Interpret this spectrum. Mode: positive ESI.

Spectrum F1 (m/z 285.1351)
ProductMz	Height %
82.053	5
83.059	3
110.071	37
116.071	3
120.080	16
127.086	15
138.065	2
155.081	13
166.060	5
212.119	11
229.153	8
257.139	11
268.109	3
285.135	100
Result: Likely formula C15H16N4O2 ([M+H]+, ion C15H17N4O2+). Eluted at 0.8 min.
Fragment ions: m/z 83.059 C4H7N2+; m/z 110.071 C5H8N3+ (loss of C10H9NO2); m/z 120.080 C8H10N+ (loss of C7H7N3O2); m/z 127.086 C6H11N2O+ (loss of C9H6N2O); m/z 138.065 C6H8N3O+ (loss of C9H9NO); m/z 155.081 C7H11N2O2+ (loss of C8H6N2); m/z 166.060 C7H8N3O2+ (loss of C8H9N); m/z 257.139 C14H17N4O+ (loss of CO); m/z 268.109 C15H14N3O2+ (loss of NH3); m/z 285.135 C15H17N4O2+ (precursor)
Candidates, with the chance of each: CYCLO(-HIS-PHE), O=C1NC(Cc2cnc[nH]2)C(=O)NC1Cc1ccccc1 as [M+H]+ 47%; Phe-his, NC(Cc1ccccc1)C(=O)NC(Cc1cnc[nH]1)C(=O)O as [M+H-H2O]+ 4%; none of these 49%

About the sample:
Study organism: Homo sapiens
Mass spectrometer: maXis
This injection: method: C18 reverse phase, positive ESI, maXis Impact HD; strain: Streptococcus parasanguinis F0449; material: culture supernatant; medium: tryptic soy broth; setting: aerobic; extract: SPE, 100% methanol elution
Project: HMP cultures full set
Keywords: bacteria, cultures, gut
Accession: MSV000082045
